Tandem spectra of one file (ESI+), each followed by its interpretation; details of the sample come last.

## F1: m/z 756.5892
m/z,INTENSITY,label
337.2739,2.2,C21H37O3+
339.2866,2.3,
364.2607,3.5,C18H39NO4P+
365.3053,28.3,C23H41O3+
367.3205,4.6,C23H43O3+
390.2764,2.7,
392.2916,15.1,C20H43NO4P+
393.3376,8.9,C25H45O3+
418.3072,1.7,C22H45NO4P+
420.3245,1.8,C22H47NO4P+
488.3137,2.3,C25H47NO6P+
615.5707,14.1,C41H75O3+
738.5912,2.1,
756.5886,100.0,C43H83NO7P+ precursor
Call: Lipid PE O-38:3 (C43H82NO7P, [M+H]+); chains and positions are not fixed. Retention 7.7 min.

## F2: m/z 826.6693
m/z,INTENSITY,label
184.0730,11.6,C5H15NO4P+
683.5948,1.2,C45H79O4+
684.6028,2.2,C41H83NO4P+
685.6022,16.8,
826.6628,100.0,C48H93NO7P+ precursor
Call: ether phosphatidylcholine; PC O-40:3; C48H92NO7P; [M+H]+. Retention 7.7 min.

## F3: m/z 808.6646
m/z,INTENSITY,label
264.2680,20.0,C18H34N+
610.5912,15.2,C42H76NO+
628.6025,49.3,C42H78NO2+
646.6080,7.8,
790.6554,100.0,C48H88NO7+ loss of H2O
808.6618,52.7,C48H90NO8+ precursor
Call: Ion C48H90NO8+, likely [M+H]+ of C48H89NO8; structure open. Likely class: Sphingolipids. Retention 7.5 min.

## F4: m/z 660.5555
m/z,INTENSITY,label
201.1635,3.8,C15H21+
215.1784,3.8,C16H23+
295.2424,8.9,C22H31+
313.2712,93.4,
339.2889,22.3,C21H39O3+
361.2722,4.2,C23H37O3+
387.2892,57.9,C25H39O3+
625.5179,34.9,C41H69O4+ loss of H2O + NH3
643.5277,80.6,C41H71O5+ loss of NH3
660.5547,100.0,C41H74NO5+ precursor
Call: [M+NH4]+ of DG 16:0_22:5, C41H70O5 (rule-based lipid annotation). Retention 7.5 min.

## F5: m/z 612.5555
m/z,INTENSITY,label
239.2364,6.5,C16H31O+
257.2474,4.6,C16H33O2+
265.2526,7.5,C18H33O+
313.2729,71.2,C19H37O3+
339.2884,76.4,C21H39O3+
577.5173,100.0,C37H69O4+ loss of H2O + NH3
579.0958,4.6,
579.4557,6.2,
595.5290,13.6,C37H71O5+ loss of NH3
612.5555,12.2,C37H74NO5+ precursor
Call: Fragments are those of a diacylglycerol. Mass fits DG 16:0_18:1, C37H70O5, as [M+NH4]+. Chain lengths come from the fragments; sn-positions and double-bond positions are open. Retention 7.9 min.

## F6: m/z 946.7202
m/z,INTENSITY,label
264.2666,16.4,C18H34N+
586.5865,6.0,
604.5981,90.9,C40H78NO2+
622.6185,11.3,
928.7010,90.0,
946.7203,100.0,C52H100NO13+ precursor
Call: Level 3: C52H99NO13 | [M+H]+ | Hex2Cer 18:1;O2/22:0 or isomer. Double-bond positions are not determined. Retention 7.6 min.

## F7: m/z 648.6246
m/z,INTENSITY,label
264.2680,31.3,C18H34N+
282.2765,5.2,
612.6078,8.3,C42H78NO+ loss of 2 H2O
613.5660,4.7,
630.6165,100.0,C42H80NO2+ loss of H2O
648.6159,35.7,
Call: Ion C42H82NO3+, likely [M+H]+ of C42H81NO3; structure open. Retention 7.9 min.

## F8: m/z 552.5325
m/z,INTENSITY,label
264.2673,74.5,C18H34N+
282.2781,16.9,C18H36NO+
534.5236,36.1,C35H68NO2+ loss of H2O
552.5276,100.0,
Call: Level 3: Cer 18:1;O2/17:0 | C35H69NO3 | [M+H]+. Double-bond positions are not determined. Retention 7.7 min.

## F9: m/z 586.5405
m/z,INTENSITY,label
239.2369,7.6,C16H31O+
257.2476,5.5,C16H33O2+
313.2730,88.5,C19H37O3+
551.5015,100.0,C35H67O4+ loss of H2O + NH3
569.5125,10.0,C35H69O5+ loss of NH3
586.5394,12.2,C35H72NO5+ precursor
Call: Lipid: DG 16:0_16:0 (C35H68O5, [M+NH4]+). Retention 7.8 min.

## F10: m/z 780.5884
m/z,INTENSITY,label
203.1784,1.1,C15H23+
322.3481,1.1,C22H44N+
335.3300,1.2,C23H43O+
361.2734,23.6,C23H37O3+
389.3057,3.6,C25H41O3+
392.2932,1.8,
420.3238,17.7,
484.2865,2.1,
639.5701,10.2,C43H75O3+
762.5793,1.9,C45H81NO6P+ loss of H2O
780.5916,100.0,C45H83NO7P+ precursor
Call: Ion C45H83NO7P+, likely [M+H]+ of C45H82NO7P; structure open. Likely class: Glycerophospholipids. Retention 7.8 min.

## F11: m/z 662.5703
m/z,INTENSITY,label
271.2431,2.6,C20H31+
289.2534,4.4,C20H33O+
297.2575,4.2,C22H33+
313.2731,39.6,C19H37O3+
315.2665,10.5,C22H35O+
339.2888,34.2,C21H39O3+
363.2901,20.8,C23H39O3+
389.3065,31.0,C25H41O3+
627.5338,45.5,C41H71O4+ loss of H2O + NH3
645.5443,61.3,C41H73O5+ loss of NH3
662.5719,100.0,C41H76NO5+ precursor
Call: Lipid: DG 38:4 (C41H72O5, [M+NH4]+). Retention 7.8 min.

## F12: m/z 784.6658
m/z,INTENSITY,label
264.2678,21.4,C18H34N+
282.2793,4.9,C18H36NO+
574.5917,4.2,C39H76NO+
586.5911,23.6,C40H76NO+
588.6061,5.2,C40H78NO+
604.6009,64.8,C40H78NO2+
622.6119,11.2,C40H80NO3+
766.6530,100.0,C46H88NO7+ loss of H2O
784.6631,23.0,C46H90NO8+ precursor
Call: Ion C46H90NO8+, likely [M+H]+ of C46H89NO8; structure open. Retention 7.8 min.

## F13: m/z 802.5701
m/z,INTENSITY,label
164.0087,1.9,C2H8NNaO4P+
184.0733,40.1,
185.0793,3.3,
604.6139,4.3,
622.6069,9.4,
622.6278,4.5,
639.5670,1.7,
640.6244,36.8,
661.5464,2.8,
759.5245,18.7,C43H77NaO7P+ loss of C2H5N
802.5686,100.0,C45H82NNaO7P+ precursor
Call: The ion is C45H82NNaO7P+. Another ion of the same compound would help confirm this. Retention 7.6 min.

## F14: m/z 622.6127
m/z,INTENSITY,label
252.2690,4.4,C17H34N+
264.2681,49.3,C18H34N+
282.2787,8.0,C18H36NO+
586.5907,10.8,C40H76NO+ loss of 2 H2O
604.6025,100.0,C40H78NO2+ loss of H2O
622.6108,32.4,C40H80NO3+ precursor
Call: Level 3: Cer 18:1;O2/22:0 | C40H79NO3 | [M+H]+. Retention 7.9 min.

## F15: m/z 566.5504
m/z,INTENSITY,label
252.2680,5.9,C17H34N+
264.2683,61.4,C18H34N+
282.2769,8.3,
530.5270,10.5,C36H68NO+ loss of 2 H2O
548.5389,100.0,C36H70NO2+ loss of H2O
566.5502,33.2,C36H72NO3+ precursor
Call: Level 3: Cer 18:1;O2/18:0 | C36H71NO3 | [M+H]+. Retention 7.4 min.

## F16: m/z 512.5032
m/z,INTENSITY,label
256.2635,16.1,C16H34NO+
274.2737,1.2,C16H36NO2+
283.2631,16.5,C18H35O2+
512.5032,100.0,C32H66NO3+ precursor
Call: The ion is C32H66NO3+. Likely class: Fatty Acyls. Retention 7.5 min.
Ranked candidates for C32H65NO3 [M+H]+: 2-[dodecyl(2-hydroxyethyl)amino]ethyl hexadecanoate, CCCCCCCCCCCCCCCC(=O)OCCN(CCO)CCCCCCCCCCCC 0.11; other 0.89

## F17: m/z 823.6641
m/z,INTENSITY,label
640.5995,12.7,
683.5930,1.6,
764.5876,25.0,C43H84NNaO6P+ loss of C3H9N
823.6658,100.0,C46H93N2NaO6P+ precursor
Call: Ion C46H93N2NaO6P+, likely [M+Na]+ of C46H93N2O6P; structure open. Retention 7.9 min.

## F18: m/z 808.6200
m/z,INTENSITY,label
392.2932,20.1,
417.3369,42.4,C27H45O3+
540.3447,3.6,C29H51NO6P+
667.6040,15.2,C45H79O3+
790.6104,1.8,C47H85NO6P+ loss of H2O
808.6263,100.0,C47H87NO7P+ precursor
Call: Ion C47H87NO7P+, likely [M+H]+ of C47H86NO7P; structure open. Retention 8.0 min.

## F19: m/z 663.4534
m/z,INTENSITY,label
383.1416,3.2,C22H24O4P+
439.2020,9.6,C26H32O4P+
495.2655,34.4,C30H40O4P+
551.3277,33.1,C34H48O4P+
607.3911,41.3,C38H56O4P+ loss of C4H8
663.4531,100.0,C42H64O4P+ precursor
Call: Level 2: Tris(2,4-di-tert-butylphenyl)phosphate | C42H63O4P | [M+H]+ | CC(C)(C)c1ccc(OP(=O)(Oc2ccc(C(C)(C)C)cc2C(C)(C)C)Oc2ccc(C(C)(C)C)cc2C(C)(C)C)c(C(C)(C)C)c1. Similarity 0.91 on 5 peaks. Retention 7.6 min.

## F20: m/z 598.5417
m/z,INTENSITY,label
299.2574,42.8,C18H35O3+
313.2729,13.7,C19H37O3+
325.2736,11.3,C20H37O3+
339.2892,44.8,C21H39O3+
563.5021,100.0,C36H67O4+ loss of H2O + NH3
581.5092,7.6,
598.5397,50.9,C36H72NO5+ precursor
Call: Lipid: DG 15:0_18:1 (C36H68O5, [M+NH4]+). Retention 7.7 min.

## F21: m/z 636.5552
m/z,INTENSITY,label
337.2745,60.7,C21H37O3+
339.2902,65.2,C21H39O3+
601.5201,100.0,C39H69O4+ loss of H2O + NH3
619.5302,29.4,C39H71O5+ loss of NH3
636.5565,65.7,C39H74NO5+ precursor
Call: Level 3: DG 18:1_18:2 | C39H70O5 | [M+NH4]+. Double-bond positions are not determined. Retention 7.7 min.

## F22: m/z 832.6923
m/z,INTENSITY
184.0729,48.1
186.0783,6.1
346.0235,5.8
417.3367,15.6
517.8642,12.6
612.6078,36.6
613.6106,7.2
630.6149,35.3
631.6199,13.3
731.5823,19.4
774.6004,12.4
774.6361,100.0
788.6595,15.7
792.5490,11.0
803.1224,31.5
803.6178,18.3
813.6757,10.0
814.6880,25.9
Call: No annotation. Retention 7.6 min.

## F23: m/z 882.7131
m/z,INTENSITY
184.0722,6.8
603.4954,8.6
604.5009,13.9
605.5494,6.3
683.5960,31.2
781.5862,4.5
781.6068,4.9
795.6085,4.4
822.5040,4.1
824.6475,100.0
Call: Unassigned. Retention 7.7 min.

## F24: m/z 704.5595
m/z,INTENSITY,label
184.0708,2.2,
307.3002,1.9,C21H39O+
313.2730,43.1,C19H37O3+
392.2918,26.2,C20H43NO4P+
436.2802,3.1,C21H43NO6P+
563.5359,15.3,C37H71O3+
704.5577,100.0,C39H79NO7P+ precursor
Call: The ion is C39H79NO7P+. Retention 7.5 min.

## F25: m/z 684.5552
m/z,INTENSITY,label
293.2272,7.6,C22H29+
311.2374,12.5,C22H31O+
339.2899,100.0,C21H39O3+
385.2743,21.1,C25H37O3+
649.5204,14.9,C43H69O4+ loss of H2O + NH3
667.5294,24.0,C43H71O5+ loss of NH3
684.5549,55.4,C43H74NO5+ precursor
Call: Lipid: DG 18:1_22:6 (C43H70O5, [M+NH4]+). Chain lengths come from the fragments; sn-positions and double-bond positions are open. Retention 7.5 min.

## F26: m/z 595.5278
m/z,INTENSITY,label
264.2682,5.4,
265.2660,8.7,
313.2734,64.6,C19H37O3+
339.2898,53.9,C21H39O3+
577.5201,100.0,C37H69O4+ loss of H2O
595.5295,42.7,C37H71O5+ precursor
Call: Best ion formula, uncertain: C37H71O5+. Retention 7.9 min.

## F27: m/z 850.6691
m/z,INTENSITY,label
184.0732,10.0,C5H15NO4P+
551.5011,6.5,C35H67O4+
577.5163,10.7,C37H69O4+
667.6143,0.5,
709.6127,1.9,
791.6057,1.0,
850.6716,100.0,C50H93NO7P+ precursor
Call: [M+H]+ of PC O-42:5, C50H92NO7P (rule-based lipid annotation). Sum composition; the individual chains are not resolved. Retention 7.7 min.

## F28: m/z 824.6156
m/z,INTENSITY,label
551.5000,11.2,C35H67O4+
683.5961,74.5,C45H79O4+
765.5948,3.3,
824.6266,100.0,
Call: [M+H]+ of PE 42:4, C47H86NO8P (rule-based lipid annotation). Retention 7.8 min.

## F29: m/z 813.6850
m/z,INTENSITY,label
124.9999,3.1,C2H6O4P+
184.0725,35.0,C5H15NO4P+
184.9615,2.2,
795.6721,10.3,C47H92N2O5P+ loss of H2O
811.0853,4.6,
813.6807,100.0,C47H94N2O6P+ precursor
Call: sphingomyelin; SM 42:2;O2; C47H93N2O6P; [M+H]+. Only the total of carbons and double bonds is known. Retention 7.6 min.

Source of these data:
Organism: Mus musculus
Treatment: palmitate + oleate
Method: QTOF positive mode
Genotype: wild type
Material: macrophages
Title: Metabolomics Workbench ST000684 - GNPS - Effect of fatty acids on macrophage (wild type versus knockout) lipid levels
Accession: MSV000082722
